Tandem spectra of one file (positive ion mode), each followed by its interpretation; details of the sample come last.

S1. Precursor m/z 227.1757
peak 81.070 I=5.40 "C6H9+ loss of C6H14N2O2"
peak 83.086 I=5.36 "C6H11+ loss of C6H12N2O2"
peak 93.070 I=5.78 "C7H9+ loss of C5H14N2O2"
peak 95.086 I=4.32 "C7H11+ loss of C5H12N2O2"
peak 96.081 I=9.30 "C6H10N+ loss of C6H13NO2"
peak 100.112 I=100.00 "C6H14N+ loss of C6H9NO2"
peak 107.086 I=8.88 "C8H11+ loss of C4H12N2O2"
peak 109.065 I=4.66 "C7H9O+ loss of C5H14N2O"
peak 109.101 I=7.64 "C8H13+ loss of C4H10N2O2"
peak 114.092 I=6.70 "C6H12NO+ loss of C6H11NO"
peak 121.065 I=4.70 "C8H9O+ loss of C4H14N2O"
peak 121.101 I=14.12 "C9H13+ loss of C3H10N2O2"
peak 123.081 I=8.67 "C8H11O+ loss of C4H12N2O"
peak 135.081 I=6.15 "C9H11O+ loss of C3H12N2O"
peak 139.076 I=5.09 "C8H11O2+ loss of C4H12N2"
peak 149.096 I=9.88 "C10H13O+ loss of C2H10N2O"
peak 153.091 I=5.17 "C9H13O2+ loss of C3H10N2"
peak 163.076 I=4.69
peak 163.112 I=6.40 "C11H15O+ loss of CH8N2O"
peak 167.071 I=6.70
peak 167.107 I=5.78 "C10H15O2+ loss of C2H8N2"
peak 181.086 I=5.64
peak 181.123 I=5.97 "C11H17O2+ loss of CH6N2"
peak 191.107 I=5.23
peak 195.102 I=4.45
peak 209.117 I=9.34
peak 209.166 I=38.84 "C12H21N2O+ loss of H2O"
peak 227.176 I=98.24 "C12H23N2O2+ (precursor)"
Annotation?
The ion is C12H23N2O2+. Estimated probability 0.97. Observed at 14.9 min.

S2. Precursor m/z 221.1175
peak 90.977 I=40.70
peak 91.054 I=18.77 "C7H7+ loss of C6H10O3"
peak 93.070 I=20.74 "C7H9+ loss of C6H8O3"
peak 95.049 I=20.25 "C6H7O+ loss of C7H10O2"
peak 95.086 I=22.08 "C7H11+ loss of C6H6O3"
peak 105.070 I=42.36 "C8H9+ loss of C5H8O3"
peak 107.086 I=25.66 "C8H11+ loss of C5H6O3"
peak 119.086 I=52.69 "C9H11+ loss of C4H6O3"
peak 121.065 I=18.92 "C8H9O+ loss of C5H8O2"
peak 121.102 I=22.75 "C9H13+ loss of C4H4O3"
peak 131.086 I=22.99 "C10H11+ loss of C3H6O3"
peak 133.065 I=23.36 "C9H9O+ loss of C4H8O2"
peak 133.101 I=52.69 "C10H13+ loss of C3H4O3"
peak 143.086 I=20.73 "C11H11+ loss of C2H6O3"
peak 147.081 I=37.16 "C10H11O+ loss of C3H6O2"
peak 147.117 I=40.38 "C11H15+ loss of C2H2O3"
peak 157.101 I=33.25 "C12H13+ loss of CH2O2 + H2O"
peak 161.060 I=32.93 "C10H9O2+ loss of C3H8O"
peak 161.096 I=79.88 "C11H13O+ loss of C2H4O2"
peak 161.133 I=34.79
peak 175.076 I=34.62 "C11H11O2+ loss of C2H6O"
peak 175.112 I=70.21 "C12H15O+ loss of CH2O2"
peak 179.107 I=25.02 "C11H15O2+ loss of C2H2O"
peak 189.055 I=19.96
peak 193.123 I=18.77 "C12H17O2+ loss of CO"
peak 203.069 I=40.21
peak 203.106 I=75.73 "C13H15O2+ loss of H2O"
peak 221.118 I=100.00 "C13H17O3+ (precursor)"
Best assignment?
The ion is C13H17O3+. Estimated probability 1.00. Observed at 14.9 min.

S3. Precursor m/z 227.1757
peak 81.070 I=4.19 "C6H9+ loss of C6H14N2O2"
peak 83.086 I=4.91 "C6H11+ loss of C6H12N2O2"
peak 93.070 I=7.03 "C7H9+ loss of C5H14N2O2"
peak 95.086 I=6.82 "C7H11+ loss of C5H12N2O2"
peak 96.081 I=8.92 "C6H10N+ loss of C6H13NO2"
peak 100.112 I=99.71 "C6H14N+ loss of C6H9NO2"
peak 107.086 I=10.99 "C8H11+ loss of C4H12N2O2"
peak 109.065 I=4.44 "C7H9O+ loss of C5H14N2O"
peak 109.101 I=7.45 "C8H13+ loss of C4H10N2O2"
peak 114.091 I=7.40 "C6H12NO+ loss of C6H11NO"
peak 121.065 I=6.70 "C8H9O+ loss of C4H14N2O"
peak 121.101 I=13.21 "C9H13+ loss of C3H10N2O2"
peak 123.081 I=8.30 "C8H11O+ loss of C4H12N2O"
peak 135.081 I=8.11 "C9H11O+ loss of C3H12N2O"
peak 139.076 I=6.41 "C8H11O2+ loss of C4H12N2"
peak 149.060 I=4.04
peak 149.097 I=8.92 "C10H13O+ loss of C2H10N2O"
peak 153.091 I=4.50 "C9H13O2+ loss of C3H10N2"
peak 163.076 I=5.63
peak 163.112 I=6.77 "C11H15O+ loss of CH8N2O"
peak 167.071 I=9.44
peak 167.107 I=5.26 "C10H15O2+ loss of C2H8N2"
peak 181.086 I=5.70
peak 181.122 I=8.04 "C11H17O2+ loss of CH6N2"
peak 191.107 I=5.41
peak 209.117 I=8.72
peak 209.166 I=38.67 "C12H21N2O+ loss of H2O"
peak 227.176 I=100.00 "C12H23N2O2+ (precursor)"
Which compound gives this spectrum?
The ion is C12H23N2O2+. Estimated probability 0.97. Observed at 15.0 min.

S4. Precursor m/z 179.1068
peak 79.054 I=8.38 "C6H7+ loss of C5H8O2"
peak 81.070 I=10.19 "C6H9+ loss of C5H6O2"
peak 89.060 I=9.45
peak 91.054 I=24.94 "C7H7+ loss of C4H8O2"
peak 93.070 I=16.49 "C7H9+ loss of C4H6O2"
peak 95.049 I=12.38 "C6H7O+ loss of C5H8O"
peak 95.086 I=13.70 "C7H11+ loss of C4H4O2"
peak 105.070 I=36.23 "C8H9+ loss of C3H6O2"
peak 107.086 I=25.81 "C8H11+ loss of C3H4O2"
peak 109.065 I=14.75 "C7H9O+ loss of C4H6O"
peak 109.101 I=11.14 "C8H13+ loss of C3H2O2"
peak 117.070 I=7.33 "C9H9+ loss of C2H6O2"
peak 119.050 I=10.68 "C8H7O+ loss of C3H8O"
peak 119.086 I=61.47 "C9H11+ loss of C2H4O2"
peak 121.065 I=18.98 "C8H9O+ loss of C3H6O"
peak 121.101 I=7.73 "C9H13+ loss of C2H2O2"
peak 123.080 I=14.60 "C8H11O+ loss of C3H4O"
peak 133.065 I=40.92 "C9H9O+ loss of C2H6O"
peak 133.101 I=70.51 "C10H13+ loss of CH2O2"
peak 135.080 I=8.61 "C9H11O+ loss of C2H4O"
peak 137.059 I=17.47 "C8H9O2+ loss of C3H6"
peak 137.096 I=21.47 "C9H13O+ loss of C2H2O"
peak 147.044 I=12.98
peak 151.076 I=16.09 "C9H11O2+ loss of C2H4"
peak 151.112 I=17.21 "C10H15O+ loss of CO"
peak 161.060 I=39.23
peak 161.096 I=66.46 "C11H13O+ loss of H2O"
peak 179.106 I=100.00 "C11H15O2+ (precursor)"
Annotation?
The ion is C11H15O2+. Estimated probability 1.00. Observed at 14.9 min.

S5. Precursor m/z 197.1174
peak 79.054 I=6.65 "C6H7+ loss of C5H10O3"
peak 81.070 I=11.52 "C6H9+ loss of C5H8O3"
peak 91.054 I=13.27 "C7H7+ loss of C4H10O3"
peak 93.070 I=18.10 "C7H9+ loss of C4H8O3"
peak 95.049 I=16.15 "C6H7O+ loss of C5H10O2"
peak 95.086 I=15.53 "C7H11+ loss of C4H6O3"
peak 105.070 I=15.06 "C8H9+ loss of C3H8O3"
peak 107.086 I=41.70 "C8H11+ loss of C3H6O3"
peak 109.065 I=16.20 "C7H9O+ loss of C4H8O2"
peak 109.101 I=23.88 "C8H13+ loss of C3H4O3"
peak 113.060 I=6.40 "C6H9O2+ loss of C5H8O"
peak 119.086 I=16.10 "C9H11+ loss of C2H6O3"
peak 121.065 I=9.38 "C8H9O+ loss of C3H8O2"
peak 123.044 I=7.40 "C7H7O2+ loss of C4H10O"
peak 123.081 I=20.37 "C8H11O+ loss of C3H6O2"
peak 123.117 I=9.44 "C9H15+ loss of C2H2O3"
peak 133.101 I=40.11 "C10H13+ loss of CH2O2 + H2O"
peak 135.117 I=40.48 "C10H15+ loss of CH2O3"
peak 137.060 I=23.88 "C8H9O2+ loss of C3H8O"
peak 137.096 I=27.32 "C9H13O+ loss of C2H4O2"
peak 139.076 I=6.54
peak 151.076 I=20.57 "C9H11O2+ loss of C2H6O"
peak 151.112 I=19.97 "C10H15O+ loss of CH2O2"
peak 161.096 I=31.62 "C11H13O+ loss of 2 H2O"
peak 165.091 I=8.75
peak 179.071 I=10.79
peak 179.107 I=100.00 "C11H15O2+ loss of H2O"
peak 197.117 I=85.99 "C11H17O3+ (precursor)"
What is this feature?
Tentative: Loliolide (C11H16O3, [M+H]+), CC1(C)CC(O)CC2(C)OC(=O)C=C12, or a close isomer. Observed at 14.8 min.

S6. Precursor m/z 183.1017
peak 81.070 I=29.76 "C6H9+ loss of C4H6O3"
peak 83.049 I=14.54 "C5H7O+ loss of C5H8O2"
peak 93.070 I=30.47 "C7H9+ loss of C3H6O3"
peak 95.049 I=20.36 "C6H7O+ loss of C4H8O2"
peak 95.086 I=66.89 "C7H11+ loss of C3H4O3"
peak 97.065 I=17.41 "C6H9O+ loss of C4H6O2"
peak 98.984 I=46.70
peak 99.044 I=23.28 "C5H7O2+ loss of C5H8O"
peak 105.070 I=21.47 "C8H9+ loss of C2H6O3"
peak 107.086 I=13.56 "C8H11+ loss of C2H4O3"
peak 109.065 I=32.45 "C7H9O+ loss of C3H6O2"
peak 109.101 I=45.90 "C8H13+ loss of C2H2O3"
peak 113.964 I=70.21
peak 119.086 I=42.80 "C9H11+ loss of CH2O2 + H2O"
peak 121.101 I=18.73 "C9H13+ loss of CH2O3"
peak 123.044 I=20.37 "C7H7O2+ loss of C3H8O"
peak 123.081 I=88.72 "C8H11O+ loss of C2H4O2"
peak 125.060 I=35.50 "C7H9O2+ loss of C3H6O"
peak 127.016 I=18.59
peak 131.974 I=27.34
peak 137.060 I=19.14 "C8H9O2+ loss of C2H6O"
peak 137.096 I=83.89 "C9H13O+ loss of CH2O2"
peak 141.066 I=16.80
peak 147.081 I=28.66 "C10H11O+ loss of 2 H2O"
peak 151.076 I=18.16 "C9H11O2+ loss of CH4O"
peak 159.969 I=13.89
peak 165.091 I=100.00 "C10H13O2+ loss of H2O"
peak 183.101 I=77.49 "C10H15O3+ (precursor)"
Best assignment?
The ion is C10H15O3+. Estimated probability 1.00. Observed at 15.0 min.

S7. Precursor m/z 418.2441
peak 83.049 I=4.32 "C5H7O+"
peak 101.060 I=18.51 "C5H9O2+"
peak 111.044 I=39.43 "C6H7O2+"
peak 129.055 I=51.81 "C6H9O3+"
peak 147.065 I=37.84 "C6H11O4+"
peak 183.102 I=21.61 "C10H15O3+"
peak 201.112 I=100.00 "C10H17O4+"
peak 255.160 I=7.98 "C14H23O4+ loss of C6H13NO4"
peak 329.160 I=13.17
peak 401.219 I=36.30 "C20H33O8+ loss of NH3"
Which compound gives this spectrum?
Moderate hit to (AA-BD)2 cylic, C1CCCOC(=O)CCCCC(=O)OCCCCOC(=O)CCCCC(=O)O1; C20H32O8 as [M+NH4]+. The formula is firmer than the structure. Observed at 15.0 min.

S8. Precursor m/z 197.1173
peak 81.070 I=12.66 "C6H9+ loss of C5H8O3"
peak 83.049 I=7.10 "C5H7O+ loss of C6H10O2"
peak 91.054 I=17.08 "C7H7+ loss of C4H10O3"
peak 93.070 I=18.71 "C7H9+ loss of C4H8O3"
peak 95.049 I=16.94 "C6H7O+ loss of C5H10O2"
peak 95.086 I=19.85 "C7H11+ loss of C4H6O3"
peak 105.070 I=13.70 "C8H9+ loss of C3H8O3"
peak 107.086 I=40.50 "C8H11+ loss of C3H6O3"
peak 109.065 I=17.31 "C7H9O+ loss of C4H8O2"
peak 109.101 I=22.06 "C8H13+ loss of C3H4O3"
peak 113.060 I=7.34 "C6H9O2+ loss of C5H8O"
peak 119.086 I=15.82 "C9H11+ loss of C2H6O3"
peak 121.102 I=7.44
peak 123.044 I=7.20 "C7H7O2+ loss of C4H10O"
peak 123.080 I=21.63 "C8H11O+ loss of C3H6O2"
peak 123.117 I=10.42 "C9H15+ loss of C2H2O3"
peak 133.101 I=39.40 "C10H13+ loss of CH2O2 + H2O"
peak 135.117 I=42.04 "C10H15+ loss of CH2O3"
peak 137.060 I=24.74 "C8H9O2+ loss of C3H8O"
peak 137.096 I=31.27 "C9H13O+ loss of C2H4O2"
peak 139.076 I=7.27
peak 151.076 I=15.39 "C9H11O2+ loss of C2H6O"
peak 151.112 I=23.13 "C10H15O+ loss of CH2O2"
peak 161.096 I=32.89 "C11H13O+ loss of 2 H2O"
peak 165.091 I=9.94
peak 179.071 I=9.92
peak 179.107 I=100.00 "C11H15O2+ loss of H2O"
peak 197.117 I=84.42 "C11H17O3+ (precursor)"
What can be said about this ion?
C11H16O3, [M+H]+: Loliolide or an isomer (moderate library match). C1(O)CC(C)(C)C2=CC(=O)OC2(C)C1. Observed at 14.9 min.

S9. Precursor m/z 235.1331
peak 93.070 I=20.20 "C7H9+ loss of C7H10O3"
peak 95.049 I=20.32 "C6H7O+ loss of C8H12O2"
peak 95.086 I=23.10 "C7H11+ loss of C7H8O3"
peak 101.060 I=56.63
peak 105.070 I=38.70 "C8H9+ loss of C6H10O3"
peak 107.086 I=23.18 "C8H11+ loss of C6H8O3"
peak 119.086 I=45.52 "C9H11+ loss of C5H8O3"
peak 121.101 I=25.21 "C9H13+ loss of C5H6O3"
peak 131.086 I=27.75 "C10H11+ loss of C4H8O3"
peak 133.065 I=20.07 "C9H9O+ loss of C5H10O2"
peak 133.101 I=48.74 "C10H13+ loss of C4H6O3"
peak 143.086 I=22.68 "C11H11+ loss of C3H8O3"
peak 145.102 I=31.33 "C11H13+ loss of C3H6O3"
peak 147.081 I=35.42 "C10H11O+ loss of C4H8O2"
peak 147.117 I=45.40 "C11H15+ loss of C3H4O3"
peak 157.101 I=22.59 "C12H13+ loss of C2H6O3"
peak 161.060 I=22.07 "C10H9O2+ loss of C4H10O"
peak 161.096 I=46.49 "C11H13O+ loss of C3H6O2"
peak 161.132 I=26.53 "C12H17+ loss of C2H2O3"
peak 171.118 I=29.96 "C13H15+ loss of CH2O2 + H2O"
peak 175.075 I=51.29 "C11H11O2+ loss of C3H8O"
peak 175.112 I=78.62 "C12H15O+ loss of C2H4O2"
peak 179.107 I=24.66
peak 189.091 I=54.73 "C12H13O2+ loss of C2H6O"
peak 189.127 I=64.42 "C13H17O+ loss of CH2O2"
peak 217.085 I=51.06
peak 217.122 I=73.08 "C14H17O2+ loss of H2O"
peak 235.134 I=100.00 "C14H19O3+ (precursor)"
Best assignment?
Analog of Damsin (C=C1C(=O)OC2C1CCC(C)C1CCC(=O)C12C); mass difference -14.0157, -CH2. Likely C14H18O3, observed as [M+H]+. Treat the relationship as a lead only. Observed at 14.9 min.

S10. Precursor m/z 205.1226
peak 81.070 I=8.67 "C6H9+ loss of C7H8O2"
peak 87.044 I=17.55 "C4H7O2+ loss of C9H10"
peak 91.054 I=12.73 "C7H7+ loss of C6H10O2"
peak 93.070 I=10.81 "C7H9+ loss of C6H8O2"
peak 95.049 I=10.88 "C6H7O+ loss of C7H10O"
peak 99.044 I=11.00 "C5H7O2+ loss of C8H10"
peak 105.070 I=14.36 "C8H9+ loss of C5H8O2"
peak 107.085 I=9.50 "C8H11+ loss of C5H6O2"
peak 111.044 I=8.44 "C6H7O2+ loss of C7H10"
peak 117.070 I=13.26 "C9H9+ loss of C4H8O2"
peak 119.086 I=14.11 "C9H11+ loss of C4H6O2"
peak 128.951 I=10.78
peak 131.086 I=22.77 "C10H11+ loss of C3H6O2"
peak 135.080 I=9.72 "C9H11O+ loss of C4H6O"
peak 145.065 I=15.87 "C10H9O+ loss of C3H8O"
peak 145.101 I=33.45 "C11H13+ loss of C2H4O2"
peak 149.096 I=12.32 "C10H13O+ loss of C3H4O"
peak 159.081 I=19.95 "C11H11O+ loss of C2H6O"
peak 159.117 I=42.24 "C12H15+ loss of CH2O2"
peak 161.095 I=10.28 "C11H13O+ loss of C2H4O"
peak 163.075 I=10.02
peak 163.112 I=19.24 "C11H15O+ loss of C2H2O"
peak 163.940 I=9.21
peak 177.091 I=11.98 "C11H13O2+ loss of C2H4"
peak 177.128 I=14.38 "C12H17O+ loss of CO"
peak 187.076 I=16.72
peak 187.112 I=28.10 "C13H15O+ loss of H2O"
peak 205.122 I=100.00 "C13H17O2+ (precursor)"
Best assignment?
The ion is C13H17O2+. Estimated probability 1.00. Observed at 14.8 min.

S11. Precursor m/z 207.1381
peak 89.060 I=56.93
peak 91.054 I=26.25 "C7H7+ loss of C6H12O2"
peak 93.070 I=26.39 "C7H9+ loss of C6H10O2"
peak 101.060 I=83.50 "C5H9O2+ loss of C8H10"
peak 105.070 I=51.46 "C8H9+ loss of C5H10O2"
peak 107.086 I=42.43 "C8H11+ loss of C5H8O2"
peak 109.065 I=21.64 "C7H9O+ loss of C6H10O"
peak 119.049 I=22.01 "C8H7O+ loss of C5H12O"
peak 119.086 I=76.27 "C9H11+ loss of C4H8O2"
peak 121.102 I=36.23 "C9H13+ loss of C4H6O2"
peak 123.081 I=28.30 "C8H11O+ loss of C5H8O"
peak 131.107 I=39.01 "C7H15O2+ loss of C6H4"
peak 133.065 I=23.83 "C9H9O+ loss of C4H10O"
peak 133.101 I=64.94 "C10H13+ loss of C3H6O2"
peak 143.086 I=24.76 "C11H11+ loss of C2H8O2"
peak 145.102 I=23.94 "C11H13+ loss of C2H6O2"
peak 147.045 I=27.86
peak 147.081 I=69.29 "C10H11O+ loss of C3H8O"
peak 147.117 I=50.20 "C11H15+ loss of C2H4O2"
peak 149.096 I=37.96 "C10H13O+ loss of C3H6O"
peak 161.060 I=23.44
peak 161.096 I=85.16 "C11H13O+ loss of C2H6O"
peak 161.133 I=61.18 "C12H17+ loss of CH2O2"
peak 165.128 I=28.88 "C11H17O+ loss of C2H2O"
peak 189.054 I=81.35
peak 189.090 I=70.56
peak 189.127 I=50.88 "C13H17O+ loss of H2O"
peak 207.137 I=100.00 "C13H19O2+ (precursor)"
Which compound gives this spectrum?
The ion is C13H19O2+. Estimated probability 1.00. Observed at 14.9 min.

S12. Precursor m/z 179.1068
peak 79.055 I=11.85 "C6H7+ loss of C5H8O2"
peak 81.070 I=14.05 "C6H9+ loss of C5H6O2"
peak 89.060 I=7.76
peak 91.054 I=29.47 "C7H7+ loss of C4H8O2"
peak 93.070 I=16.04 "C7H9+ loss of C4H6O2"
peak 95.049 I=15.73 "C6H7O+ loss of C5H8O"
peak 95.086 I=14.05 "C7H11+ loss of C4H4O2"
peak 105.070 I=44.41 "C8H9+ loss of C3H6O2"
peak 107.086 I=24.37 "C8H11+ loss of C3H4O2"
peak 109.065 I=14.47 "C7H9O+ loss of C4H6O"
peak 109.102 I=15.15 "C8H13+ loss of C3H2O2"
peak 117.070 I=6.84 "C9H9+ loss of C2H6O2"
peak 119.050 I=9.38 "C8H7O+ loss of C3H8O"
peak 119.086 I=61.67 "C9H11+ loss of C2H4O2"
peak 121.065 I=18.44 "C8H9O+ loss of C3H6O"
peak 121.102 I=9.44 "C9H13+ loss of C2H2O2"
peak 123.081 I=15.01 "C8H11O+ loss of C3H4O"
peak 133.065 I=50.29 "C9H9O+ loss of C2H6O"
peak 133.101 I=73.78 "C10H13+ loss of CH2O2"
peak 135.081 I=12.00 "C9H11O+ loss of C2H4O"
peak 137.060 I=18.84 "C8H9O2+ loss of C3H6"
peak 137.096 I=26.29 "C9H13O+ loss of C2H2O"
peak 147.044 I=15.72
peak 151.076 I=21.02 "C9H11O2+ loss of C2H4"
peak 151.112 I=21.67 "C10H15O+ loss of CO"
peak 161.060 I=39.43
peak 161.096 I=72.02 "C11H13O+ loss of H2O"
peak 179.106 I=100.00 "C11H15O2+ (precursor)"
Best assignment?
The ion is C11H15O2+. Estimated probability 1.00. Observed at 14.8 min.

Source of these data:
Source given for the study: environmental samples
Instrument: Q Exactive
Study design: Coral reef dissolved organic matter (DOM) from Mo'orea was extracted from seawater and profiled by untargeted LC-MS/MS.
Setting: coral reef, Mo'orea
Method: Q Exactive LC-MS/MS, PPL extract
Material: seawater DOM (PPL extract)
Data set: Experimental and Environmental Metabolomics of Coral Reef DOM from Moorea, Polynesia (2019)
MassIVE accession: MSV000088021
